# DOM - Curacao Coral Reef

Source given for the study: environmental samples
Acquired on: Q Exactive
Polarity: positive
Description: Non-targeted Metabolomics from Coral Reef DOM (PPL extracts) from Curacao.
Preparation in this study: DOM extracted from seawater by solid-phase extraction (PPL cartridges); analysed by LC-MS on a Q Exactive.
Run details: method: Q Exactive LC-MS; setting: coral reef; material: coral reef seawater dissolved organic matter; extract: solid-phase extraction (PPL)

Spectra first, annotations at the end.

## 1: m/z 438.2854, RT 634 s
m/z: 301.2169; Int: 999 C20H29O2+
m/z: 147.1168; Int: 713 C11H15+
m/z: 165.1275; Int: 694 C11H17O+
m/z: 107.0857; Int: 543 C8H11+
m/z: 109.1014; Int: 525 C8H13+
m/z: 95.0856; Int: 467 C7H11+
m/z: 119.0858; Int: 460 C9H11+
m/z: 81.0702; Int: 438 C6H9+
m/z: 121.1012; Int: 424 C9H13+
m/z: 105.0700; Int: 407 C8H9+
m/z: 133.1012; Int: 400 C10H13+
m/z: 137.0963; Int: 386 C9H13O+
m/z: 91.0544; Int: 383 C7H7+
m/z: 93.0700; Int: 375 C7H9+
m/z: 117.0548; Int: 355 C5H9O3+
m/z: 283.2054; Int: 341
m/z: 95.0493; Int: 290 C6H7O+
m/z: 241.1593; Int: 268
m/z: 163.1120; Int: 258 C11H15O+
m/z: 151.1120; Int: 258 C10H15O+
m/z: 83.0494; Int: 256 C5H7O+
m/z: 145.1013; Int: 251 C11H13+
## 2: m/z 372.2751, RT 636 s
m/z: 273.1851; Int: 999 C18H25O2+ loss of C2H13NO3
m/z: 323.2222; Int: 659 C19H31O4+ loss of CH7NO
m/z: 305.2115; Int: 619 C19H29O3+ loss of CH9NO2
m/z: 107.0704; Int: 601 C4H11O3+
m/z: 255.1746; Int: 433 C18H23O+
m/z: 287.2008; Int: 426 C19H27O2+ loss of CH11NO3
m/z: 291.1956; Int: 362 C18H27O3+ loss of C2H11NO2
m/z: 121.1012; Int: 327 C9H13+
m/z: 277.2165; Int: 286 C18H29O2+ loss of C2H9NO3
m/z: 81.0702; Int: 280 C6H9+
m/z: 95.0856; Int: 258 C7H11+
m/z: 135.1169; Int: 250 C10H15+
m/z: 93.0700; Int: 232 C7H9+
m/z: 89.0598; Int: 226
m/z: 283.2634; Int: 220 C18H35O2+ loss of C2H3NO3
m/z: 175.1118; Int: 216 C12H15O+
m/z: 133.1012; Int: 211 C10H13+
m/z: 147.1169; Int: 204 C11H15+
m/z: 107.0855; Int: 187 C8H11+
m/z: 237.1642; Int: 176
m/z: 161.0962; Int: 170 C11H13O+
m/z: 145.1013; Int: 169 C11H13+
## 3: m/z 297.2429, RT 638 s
m/z: 183.1380; Int: 999 C11H19O2+
m/z: 95.0856; Int: 922 C7H11+
m/z: 81.0701; Int: 799 C6H9+
m/z: 109.1012; Int: 715 C8H13+
m/z: 133.1012; Int: 682 C10H13+
m/z: 93.0699; Int: 668 C7H9+
m/z: 107.0857; Int: 600 C8H11+
m/z: 151.1118; Int: 569 C10H15O+
m/z: 121.1012; Int: 518 C9H13+
m/z: 83.0857; Int: 515 C6H11+
m/z: 111.1169; Int: 494 C8H15+
m/z: 279.2311; Int: 462
m/z: 279.1739; Int: 422
m/z: 135.1169; Int: 398 C10H15+
m/z: 123.1168; Int: 378 C9H15+
m/z: 237.1638; Int: 355
m/z: 209.1329; Int: 314
m/z: 97.1013; Int: 310 C7H13+
m/z: 105.0700; Int: 278 C8H9+
m/z: 131.0856; Int: 278 C10H11+
m/z: 135.0804; Int: 276 C9H11O+
m/z: 119.0856; Int: 276 C9H11+
## 4: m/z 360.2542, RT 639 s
m/z: 113.0962; Int: 999 C7H13O+
m/z: 241.1590; Int: 481 C17H21O+
m/z: 95.0857; Int: 255 C7H11+
m/z: 91.0543; Int: 216 C7H7+
m/z: 185.0963; Int: 167 C13H13O+
m/z: 283.1699; Int: 142 C19H23O2+ loss of C3H11NO
m/z: 283.2063; Int: 116 C20H27O+ loss of C2H7NO2
m/z: 111.0441; Int: 115 C6H7O2+
m/z: 268.3001; Int: 112
m/z: 119.0857; Int: 102 C9H11+
m/z: 259.1695; Int: 101 C17H23O2+
m/z: 301.2172; Int: 97 C20H29O2+ loss of C2H5NO
m/z: 135.1170; Int: 93 C10H15+
m/z: 325.2159; Int: 87 C22H29O2+ loss of H2O + NH3
m/z: 301.1805; Int: 84 C19H25O3+ loss of C3H9N
m/z: 300.2041; Int: 77
m/z: 81.0701; Int: 73 C6H9+
m/z: 279.1964; Int: 70 C17H27O3+ loss of C5H7N
m/z: 125.0599; Int: 67 C7H9O2+
m/z: 109.1014; Int: 65 C8H13+
m/z: 136.1205; Int: 60
m/z: 129.0548; Int: 59 C6H9O3+
## 5: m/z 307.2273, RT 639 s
m/z: 275.2007; Int: 999 C18H27O2+ loss of CH4O
m/z: 307.2289; Int: 513 C19H31O3+ (precursor)
m/z: 107.0856; Int: 283 C8H11+
m/z: 137.0963; Int: 271 C9H13O+
m/z: 247.2057; Int: 249 C17H27O+ loss of C2H4O2
m/z: 95.0857; Int: 243 C7H11+
m/z: 119.0856; Int: 237 C9H11+
m/z: 249.1855; Int: 234 C16H25O2+ loss of C3H6O
m/z: 133.1013; Int: 225 C10H13+
m/z: 159.1169; Int: 216 C12H15+
m/z: 163.1119; Int: 208 C11H15O+
m/z: 109.1013; Int: 206 C8H13+
m/z: 81.0701; Int: 198 C6H9+
m/z: 121.1013; Int: 195 C9H13+
m/z: 135.1169; Int: 187 C10H15+
m/z: 147.1169; Int: 186 C11H15+
m/z: 123.1169; Int: 183 C9H15+
m/z: 233.1904; Int: 175 C16H25O+ loss of C3H6O2
m/z: 177.1275; Int: 170 C12H17O+
m/z: 257.1899; Int: 161 C18H25O+ loss of CH6O2
m/z: 173.1326; Int: 156 C13H17+
m/z: 93.0700; Int: 153 C7H9+
## 6: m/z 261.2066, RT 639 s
m/z: 117.0547; Int: 999 C5H9O3+
m/z: 103.0391; Int: 477 C4H7O3+
m/z: 135.0652; Int: 222 C5H11O4+
m/z: 85.1014; Int: 71 C6H13+
## 7: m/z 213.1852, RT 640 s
m/z: 163.1482; Int: 999 C12H19+ loss of CH6O2
m/z: 83.0857; Int: 519 C6H11+
m/z: 107.0856; Int: 489 C8H11+
m/z: 97.1013; Int: 429 C7H13+
m/z: 181.1587; Int: 409 C12H21O+ loss of CH4O
m/z: 81.0701; Int: 396 C6H9+
m/z: 121.1012; Int: 385
m/z: 95.0856; Int: 302 C7H11+
m/z: 93.0700; Int: 248 C7H9+
m/z: 97.0649; Int: 211 C6H9O+
m/z: 111.0805; Int: 166 C7H11O+
m/z: 135.1169; Int: 127 C10H15+ loss of C3H10O2
m/z: 125.0962; Int: 103 C8H13O+ loss of C5H12O
m/z: 79.0545; Int: 99 C6H7+
m/z: 109.1013; Int: 95 C8H13+
m/z: 123.1169; Int: 73 C9H15+ loss of C4H10O2
m/z: 85.0650; Int: 49 C5H9O+
m/z: 111.1169; Int: 44 C8H15+
m/z: 213.1850; Int: 43 C13H25O2+ (precursor)
m/z: 83.0494; Int: 42 C5H7O+
m/z: 139.1118; Int: 41 C9H15O+ loss of C4H10O
## 8: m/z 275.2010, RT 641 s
m/z: 275.2009; Int: 999 C18H27O2+ (precursor)
m/z: 163.1120; Int: 379 C11H15O+
m/z: 247.2059; Int: 364 C17H27O+ loss of CO
m/z: 107.0857; Int: 288 C8H11+
m/z: 135.1169; Int: 218 C10H15+
m/z: 121.1013; Int: 167 C9H13+
m/z: 149.0962; Int: 156 C10H13O+
m/z: 147.1169; Int: 132 C11H15+
m/z: 151.1120; Int: 127 C10H15O+
m/z: 109.1013; Int: 118 C8H13+
m/z: 95.0857; Int: 107 C7H11+
m/z: 257.1903; Int: 107 C18H25O+ loss of H2O
m/z: 79.0545; Int: 106 C6H7+
m/z: 175.1484; Int: 103 C13H19+
m/z: 119.0857; Int: 100 C9H11+
m/z: 185.1538; Int: 97 C11H21O2+ loss of C7H6
m/z: 133.1013; Int: 90 C10H13+
m/z: 145.1013; Int: 82 C11H13+
m/z: 173.1326; Int: 82 C13H17+
m/z: 135.0807; Int: 80 C9H11O+
m/z: 81.0702; Int: 77 C6H9+
m/z: 159.1169; Int: 76 C12H15+
## 9: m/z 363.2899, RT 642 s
m/z: 331.2634; Int: 999 C22H35O2+ loss of CH4O
m/z: 277.2166; Int: 509 C18H29O2+ loss of C5H10O
m/z: 303.2683; Int: 311 C21H35O+ loss of C2H4O2
m/z: 309.2429; Int: 268 C19H33O3+ loss of C4H6
m/z: 95.0857; Int: 226 C7H11+
m/z: 121.1012; Int: 201 C9H13+
m/z: 81.0702; Int: 170 C6H9+
m/z: 107.0857; Int: 170 C8H11+
m/z: 113.0963; Int: 151 C7H13O+
m/z: 363.2895; Int: 149 C23H39O3+ (precursor)
m/z: 85.1014; Int: 141 C6H13+
m/z: 93.0701; Int: 140 C7H9+
m/z: 165.1277; Int: 138 C11H17O+
m/z: 133.1013; Int: 130 C10H13+
m/z: 147.1171; Int: 128 C11H15+
m/z: 109.1013; Int: 122 C8H13+
m/z: 119.0856; Int: 119 C9H11+
m/z: 135.1169; Int: 115 C10H15+
m/z: 149.0962; Int: 101 C10H13O+
m/z: 161.1327; Int: 98 C12H17+
m/z: 139.1118; Int: 97 C9H15O+
m/z: 105.0702; Int: 92 C8H9+
## 10: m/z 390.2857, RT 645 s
m/z: 189.1122; Int: 999 C9H17O4+
m/z: 203.1278; Int: 405 C10H19O4+
m/z: 83.0857; Int: 389 C6H11+
m/z: 111.0805; Int: 369 C7H11O+
m/z: 139.0754; Int: 291 C8H11O2+
m/z: 125.0962; Int: 238 C8H13O+
m/z: 157.0861; Int: 230 C8H13O3+
m/z: 359.2430; Int: 132 C19H35O6+ loss of CH5N
m/z: 97.1013; Int: 125 C7H13+
m/z: 143.1068; Int: 97 C8H15O2+
m/z: 187.1329; Int: 89 C10H19O3+
m/z: 107.0856; Int: 87 C8H11+
m/z: 249.1850; Int: 80
m/z: 171.1018; Int: 76 C9H15O3+
m/z: 153.0911; Int: 76 C9H13O2+
m/z: 135.1168; Int: 74 C10H15+
m/z: 93.0700; Int: 71 C7H9+
m/z: 135.0806; Int: 68 C9H11O+
m/z: 153.1273; Int: 65 C10H17O+
m/z: 95.0856; Int: 61 C7H11+
m/z: 81.0701; Int: 59 C6H9+
m/z: 121.1013; Int: 56 C9H13+
## 11: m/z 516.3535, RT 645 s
m/z: 117.0547; Int: 999 C5H9O3+
m/z: 277.2166; Int: 191 C18H29O2+
m/z: 516.3588; Int: 187 C27H50NO8+ (precursor)
m/z: 165.0912; Int: 122 C10H13O2+
m/z: 233.1905; Int: 116 C16H25O+
m/z: 121.0650; Int: 110 C8H9O+
m/z: 237.1121; Int: 104 C13H17O4+
m/z: 107.0855; Int: 87 C8H11+
m/z: 209.1167; Int: 80 C12H17O3+
m/z: 161.0812; Int: 79 C7H13O4+
m/z: 95.0855; Int: 78 C7H11+
m/z: 109.1012; Int: 76 C8H13+
m/z: 172.9551; Int: 76
m/z: 93.0702; Int: 72 C7H9+
m/z: 133.1013; Int: 70 C10H13+
m/z: 121.1012; Int: 70 C9H13+
m/z: 119.0859; Int: 65 C9H11+
m/z: 87.0442; Int: 63 C4H7O2+
m/z: 89.0598; Int: 63
m/z: 147.0806; Int: 61 C10H11O+
m/z: 91.0546; Int: 59 C7H7+
m/z: 387.1998; Int: 58
## 12: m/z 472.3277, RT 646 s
m/z: 117.0547; Int: 999 C5H9O3+
m/z: 121.0649; Int: 151 C8H9O+
m/z: 472.3282; Int: 121 C25H46NO7+ (precursor)
m/z: 165.0912; Int: 112 C10H13O2+
m/z: 277.2164; Int: 98 C18H29O2+
m/z: 233.1903; Int: 95 C16H25O+
m/z: 343.1754; Int: 92 C17H27O7+
m/z: 161.0811; Int: 90 C7H13O4+
m/z: 209.1171; Int: 73 C12H17O3+
m/z: 147.0806; Int: 47 C10H11O+
m/z: 87.0443; Int: 42 C4H7O2+
m/z: 361.1863; Int: 42
## 13: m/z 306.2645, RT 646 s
m/z: 87.0442; Int: 999 C4H7O2+
m/z: 161.1174; Int: 644 C8H17O3+
m/z: 111.1169; Int: 272 C8H15+
m/z: 129.1275; Int: 233 C8H17O+
m/z: 127.1118; Int: 127 C8H15O+
m/z: 289.2376; Int: 115 C16H33O4+ loss of NH3
m/z: 89.0599; Int: 97
m/z: 171.1382; Int: 43
m/z: 101.0962; Int: 43 C6H13O+
m/z: 145.1224; Int: 41 C8H17O2+
## 14: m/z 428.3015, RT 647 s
m/z: 117.0548; Int: 999 C5H9O3+
m/z: 299.1493; Int: 208 C15H23O6+
m/z: 165.0913; Int: 134 C10H13O2+
m/z: 121.0649; Int: 113 C8H9O+
m/z: 277.2166; Int: 76 C18H29O2+
m/z: 87.0443; Int: 75 C4H7O2+
m/z: 233.1903; Int: 47 C16H25O+
m/z: 428.3009; Int: 42 C23H42NO6+ (precursor)
## 15: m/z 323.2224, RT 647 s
m/z: 193.1225; Int: 999 C12H17O2+
m/z: 291.1958; Int: 956 C18H27O3+ loss of CH4O
m/z: 165.0913; Int: 836 C10H13O2+
m/z: 245.1903; Int: 242 C17H25O+ loss of C2H6O3
m/z: 107.0857; Int: 236 C8H11+
m/z: 171.1019; Int: 235 C9H15O3+
m/z: 125.0963; Int: 216 C8H13O+
m/z: 109.1013; Int: 166 C8H13+
m/z: 135.0806; Int: 160 C9H11O+
m/z: 151.1119; Int: 138 C10H15O+
m/z: 93.0701; Int: 133 C7H9+
m/z: 263.2011; Int: 124 C17H27O2+ loss of C2H4O2
m/z: 153.0912; Int: 117 C9H13O2+
m/z: 203.1276; Int: 114 C10H19O4+
m/z: 79.0545; Int: 107 C6H7+
m/z: 97.1013; Int: 107 C7H13+
m/z: 99.0806; Int: 103 C6H11O+
m/z: 177.1275; Int: 94 C12H17O+
m/z: 81.0702; Int: 93 C6H9+
m/z: 179.1069; Int: 89 C11H15O2+
m/z: 273.1852; Int: 70 C18H25O2+ loss of CH6O2
m/z: 95.0858; Int: 46 C7H11+
## 16: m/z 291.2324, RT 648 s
m/z: 85.0650; Int: 999 C5H9O+
m/z: 255.2111; Int: 436 C19H27+ loss of 2 H2O
m/z: 113.0598; Int: 353 C6H9O2+
m/z: 199.1482; Int: 202
m/z: 273.2218; Int: 180 C19H29O+ loss of H2O
m/z: 165.0913; Int: 168 C10H13O2+
m/z: 135.1168; Int: 123 C10H15+
m/z: 291.2323; Int: 106 C19H31O2+ (precursor)
m/z: 107.0857; Int: 97 C8H11+
m/z: 171.1171; Int: 95
m/z: 215.1797; Int: 93 C16H23+ loss of C3H8O2
m/z: 109.1014; Int: 92 C8H13+
m/z: 93.0699; Int: 80 C7H9+
m/z: 81.0702; Int: 79 C6H9+
m/z: 147.1171; Int: 78 C11H15+
m/z: 95.0856; Int: 75 C7H11+
m/z: 213.1636; Int: 65 C16H21+ loss of C3H10O2
m/z: 173.1325; Int: 64 C13H17+
m/z: 193.1221; Int: 64 C12H17O2+ loss of C7H14
m/z: 149.1327; Int: 62 C11H17+
m/z: 159.1172; Int: 62 C12H15+
m/z: 145.1014; Int: 53 C11H13+
## 17: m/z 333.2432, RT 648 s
m/z: 91.0544; Int: 999 C7H7+
m/z: 137.0963; Int: 949 C9H13O+
m/z: 119.0857; Int: 699 C9H11+
m/z: 135.1170; Int: 665 C10H15+
m/z: 121.1014; Int: 662 C9H13+
m/z: 133.1015; Int: 631 C10H13+
m/z: 147.1170; Int: 596 C11H15+
m/z: 241.2723; Int: 569
m/z: 107.0857; Int: 558 C8H11+
m/z: 95.0856; Int: 554 C7H11+
m/z: 301.2156; Int: 550 C20H29O2+ loss of CH4O
m/z: 177.1276; Int: 527 C12H17O+
m/z: 159.1171; Int: 526 C12H15+
m/z: 81.0701; Int: 515 C6H9+
m/z: 109.1013; Int: 422 C8H13+
m/z: 93.0700; Int: 415 C7H9+
m/z: 92.0576; Int: 388
m/z: 333.2468; Int: 370 C21H33O3+ (precursor)
m/z: 145.1014; Int: 354 C11H13+
m/z: 199.1479; Int: 342 C15H19+
m/z: 157.1013; Int: 334 C12H13+
m/z: 175.1116; Int: 324 C12H15O+
## 18: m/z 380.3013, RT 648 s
m/z: 117.0548; Int: 999 C5H9O3+
m/z: 223.1180; Int: 177 C9H19O6+
m/z: 89.0599; Int: 156 C4H9O2+
m/z: 85.1014; Int: 95 C6H13+
m/z: 163.0968; Int: 61 C7H15O4+
m/z: 229.2165; Int: 42 C14H29O2+
## 19: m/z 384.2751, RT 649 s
m/z: 117.0548; Int: 999 C5H9O3+
m/z: 255.1231; Int: 468 C13H19O5+
m/z: 177.0912; Int: 127 C11H13O2+
m/z: 149.0963; Int: 116 C10H13O+
m/z: 219.1747; Int: 100 C15H23O+
m/z: 121.0649; Int: 76 C8H9O+
m/z: 133.0650; Int: 62 C9H9O+
## 20: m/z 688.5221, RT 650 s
m/z: 89.0599; Int: 999 C4H9O2+
m/z: 133.0861; Int: 460 C6H13O3+
m/z: 85.1015; Int: 200 C6H13+
m/z: 177.1127; Int: 189 C8H17O4+
m/z: 87.0444; Int: 106 C4H7O2+
m/z: 117.0914; Int: 65 C6H13O2+
m/z: 257.2487; Int: 53 C16H33O2+
m/z: 221.1385; Int: 52 C10H21O5+
m/z: 163.1128; Int: 49 C11H15O+
m/z: 111.1171; Int: 48 C8H15+
m/z: 95.0857; Int: 45 C7H11+
## 21: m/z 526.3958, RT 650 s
m/z: 89.0600; Int: 999 C4H9O2+
m/z: 133.0862; Int: 591 C6H13O3+
m/z: 103.0392; Int: 380 C4H7O3+
m/z: 85.1015; Int: 304 C6H13+
m/z: 177.1127; Int: 199 C8H17O4+
m/z: 509.4078; Int: 189
m/z: 327.2021; Int: 131 C14H31O8+
m/z: 87.0444; Int: 89 C4H7O2+
m/z: 103.0755; Int: 78 C5H11O2+
m/z: 111.1169; Int: 77 C8H15+
m/z: 109.1014; Int: 71 C8H13+
m/z: 95.0857; Int: 69 C7H11+
m/z: 97.1014; Int: 65 C7H13+
m/z: 119.0859; Int: 64 C9H11+
m/z: 107.0858; Int: 58 C8H11+
m/z: 239.1483; Int: 57 C10H23O6+
m/z: 93.0703; Int: 57 C7H9+
m/z: 117.0912; Int: 57 C6H13O2+
m/z: 83.0860; Int: 57 C6H11+
m/z: 81.0702; Int: 55 C6H9+
m/z: 123.0806; Int: 50 C8H11O+
m/z: 147.0655; Int: 47 C6H11O4+
## 22: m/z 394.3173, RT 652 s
m/z: 89.0599; Int: 999 C4H9O2+
m/z: 103.0392; Int: 732 C4H7O3+
m/z: 163.0968; Int: 659 C7H15O4+
m/z: 85.1014; Int: 521 C6H13+
m/z: 195.1229; Int: 513 C8H19O5+
m/z: 87.0443; Int: 483 C4H7O2+
m/z: 147.1018; Int: 388 C7H15O3+
m/z: 377.3276; Int: 388
m/z: 133.0861; Int: 351 C6H13O3+
m/z: 103.0755; Int: 300 C5H11O2+
m/z: 209.1021; Int: 168 C8H17O6+
m/z: 111.1169; Int: 132 C8H15+
m/z: 191.0916; Int: 131 C8H15O5+
m/z: 257.2479; Int: 119 C16H33O2+
m/z: 117.0548; Int: 114 C5H9O3+
m/z: 107.0704; Int: 109 C4H11O3+
m/z: 177.1125; Int: 101 C8H17O4+
m/z: 377.2878; Int: 80
m/z: 85.0650; Int: 70 C5H9O+
m/z: 77.0600; Int: 67 C3H9O2+
m/z: 97.1014; Int: 63 C7H13+
m/z: 161.0602; Int: 63
## 23: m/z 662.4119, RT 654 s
m/z: 443.2645; Int: 999 C23H39O8+
m/z: 125.0963; Int: 548 C8H13O+
m/z: 203.1279; Int: 398 C10H19O4+
m/z: 97.1014; Int: 302 C7H13+
m/z: 107.0857; Int: 164 C8H11+
m/z: 613.3588; Int: 147 C32H53O11+ loss of CH7NO
m/z: 153.0912; Int: 147 C9H13O2+
m/z: 135.0806; Int: 143 C9H11O+
m/z: 117.0548; Int: 114 C5H9O3+
m/z: 83.0858; Int: 69 C6H11+
m/z: 157.1226; Int: 53 C9H17O2+
m/z: 411.2378; Int: 41 C22H35O7+
## 24: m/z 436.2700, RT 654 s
m/z: 299.2007; Int: 999 C20H27O2+
m/z: 271.2058; Int: 395 C19H27O+
m/z: 257.1536; Int: 322 C17H21O2+
m/z: 137.0961; Int: 243 C9H13O+
m/z: 95.0856; Int: 239 C7H11+
m/z: 121.1012; Int: 221 C9H13+
m/z: 281.1901; Int: 217
m/z: 253.1952; Int: 195 C19H25+
m/z: 197.1325; Int: 186 C15H17+
m/z: 93.0700; Int: 174 C7H9+
m/z: 155.0856; Int: 163 C12H11+
m/z: 149.0962; Int: 162 C10H13O+
m/z: 109.1012; Int: 159 C8H13+
m/z: 211.1482; Int: 154 C16H19+
m/z: 229.1589; Int: 150 C16H21O+
m/z: 215.1432; Int: 150 C15H19O+
m/z: 201.1274; Int: 141 C14H17O+
m/z: 133.1012; Int: 139 C10H13+
m/z: 145.1012; Int: 135 C11H13+
m/z: 109.0649; Int: 134 C7H9O+
m/z: 119.0856; Int: 133 C9H11+
m/z: 183.1168; Int: 132 C14H15+
## 25: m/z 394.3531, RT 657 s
m/z: 89.0599; Int: 999
m/z: 195.1228; Int: 836 C8H19O5+
m/z: 133.0861; Int: 587
m/z: 377.3266; Int: 361 C21H45O5+ loss of NH3
m/z: 85.1014; Int: 346 C6H13+
m/z: 117.0548; Int: 190 C5H9O3+
m/z: 177.1126; Int: 141
m/z: 363.3113; Int: 123 C20H43O5+ loss of CH5N
m/z: 161.0600; Int: 96
m/z: 107.0706; Int: 89 C4H11O3+
m/z: 151.0967; Int: 78 C6H15O4+
m/z: 394.3500; Int: 67 C21H48NO5+ (precursor)
m/z: 111.1171; Int: 57 C8H15+
m/z: 109.1015; Int: 46 C8H13+
m/z: 317.2125; Int: 44

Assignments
1 (438.2854): Ion C24H40NO6+, likely [M+NH4]+ of C24H36O6; structure open.
2 (372.2751): Ion C20H38NO5+, likely [M+NH4]+ of C20H34O5; structure open.
3 (297.2429): Composition C18H33O3+; not identified further.
4 (360.2542): Ion C22H34NO3+, likely [M+NH4]+ of C22H30O3; structure open. Class: Prenol lipids.
Possible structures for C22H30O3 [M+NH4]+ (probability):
CC(=O)Oc1cc2c(cc1C(C)C)CCC1C(C)(C)C(=O)CCC21C (30%)
CC(=O)Oc1ccc2c(c1C(C)C)CCC1C(C)(C)C(=O)CCC21C (12%)
CC(=O)Oc1ccc2c(c1C(C)C)CCC1C(C)(C)CCC(=O)C21C (8%)
other (50%)
5 (307.2273): Ion C19H31O3+, likely [M+H]+ of C19H30O3; structure open.
6 (261.2066): Ion C14H29O4+, likely [M+H]+ of C14H28O4; structure open.
7 (213.1852): Composition C13H25O2+; not identified further.
8 (275.2010): Composition C18H27O2+; not identified further. May be an in-source fragment of 5.
9 (363.2899): Composition C23H39O3+; not identified further.
10 (390.2857): Ion C20H40NO6+, likely [M+NH4]+ of C20H36O6; structure open.
11 (516.3535): Ion C27H50NO8+, likely [M+NH4]+ of C27H46O8; structure open.
12 (472.3277): Ion C25H46NO7+, likely [M+NH4]+ of C25H42O7; structure open.
Possible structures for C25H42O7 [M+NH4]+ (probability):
COC(=O)COCCOCCOCCOCCOc1ccc(C(C)(C)CC(C)(C)C)cc1 (in silico) (21%)
CCCCCCCCc1ccc(OCCOCCOCCOCCOCC(=O)OC)cc1 (4%)
other (75%)
13 (306.2645): Ion C16H36NO4+, likely [M+NH4]+ of C16H32O4; structure open.
14 (428.3015): Ion C23H42NO6+, likely [M+NH4]+ of C23H38O6; structure open.
Possible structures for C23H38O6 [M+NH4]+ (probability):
COC(=O)COCCOCCOCCOc1ccc(C(C)(C)CC(C)(C)C)cc1 (in silico) (20%)
CCCCCCCCc1ccc(OCCOCCOCCOCC(=O)OC)cc1 (4%)
other (76%)
15 (323.2224): Ion C19H31O4+, likely [M+H]+ of C19H30O4; structure open.
16 (291.2324): Composition C19H31O2+; not identified further.
17 (333.2432): Composition C21H33O3+; not identified further.
Possible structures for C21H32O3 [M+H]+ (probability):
5beta-dihydrodeoxycorticosterone, CC12CCC(=O)CC1CCC1C2CCC2(C)C(C(=O)CO)CCC12 (11%)
Alfaxalone, CC(=O)C1CCC2C3CCC4CC(O)CCC4(C)C3C(=O)CC12C (3%)
other (86%)
18 (380.3013): Ion C19H42NO6+, likely [M+NH4]+ of C19H38O6; structure open.
Possible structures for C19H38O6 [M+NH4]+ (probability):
methyl 2-[2-[2-(2-decoxyethoxy)ethoxy]ethoxy]acetate, CCCCCCCCCCOCCOCCOCCOCC(=O)OC (46%)
other (54%)
19 (384.2751): Composition C21H38NO5+; not identified further. Class: Benzene and substituted derivatives.
20 (688.5221): Ion C34H74NO12+, likely [M+NH4]+ of C34H70O12; structure open. Class: Organooxygen compounds.
Possible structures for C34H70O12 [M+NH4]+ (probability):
CCCCCCCCCCCCOCCOCCOCCOCCOCCOCCOCCOCCOCCOCCOCCO (46%)
CCCCCCCCCCOCC(C)OCC(C)OCCOCCOCCOCCOCCOCCOCCOCCOCCO (in silico) (6%)
other (48%)
21 (526.3958): Ion C26H56NO9+, likely [M+NH4]+ of C26H52O9; structure open.
Possible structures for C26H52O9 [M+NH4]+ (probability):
CCCCCCCCCCCCOCCOCCOCCOCCOCCOCCOCC(=O)O (18%)
other (82%)
22 (394.3173): Ion C20H44NO6+, likely [M+NH4]+ of C20H40O6; structure open.
Possible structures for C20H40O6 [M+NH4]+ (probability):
2-[2-[2-(2-dodecoxyethoxy)ethoxy]ethoxy]acetic acid, CCCCCCCCCCCCOCCOCCOCCOCC(=O)O (37%)
other (63%)
23 (662.4119): Ion C33H60NO12+, likely [M+NH4]+ of C33H56O12; structure open.
Possible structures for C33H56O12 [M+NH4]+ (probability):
COC(=O)CCCCCCCC(=O)OCC(COC(=O)CCCCCCCC(=O)OC)OC(=O)CCCCCCCC(=O)OC (in silico) (17%)
other (83%)
24 (436.2700): Ion C24H38NO6+, likely [M+NH4]+ of C24H34O6; structure open.
25 (394.3531): Ion C21H48NO5+, likely [M+NH4]+ of C21H44O5; structure open. Class: Organooxygen compounds.
Possible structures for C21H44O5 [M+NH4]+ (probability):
2-[2-[2-(2-tridecoxyethoxy)ethoxy]ethoxy]ethanol, CCCCCCCCCCCCCOCCOCCOCCOCCO (13%)
2-[2-[2-(2-tridecan-7-yloxyethoxy)ethoxy]ethoxy]ethanol, CCCCCCC(CCCCCC)OCCOCCOCCOCCO (6%)
CCCCCCCCCCCC(C)OCCOCCOCCOCCO (in silico) (4%)
other (77%)
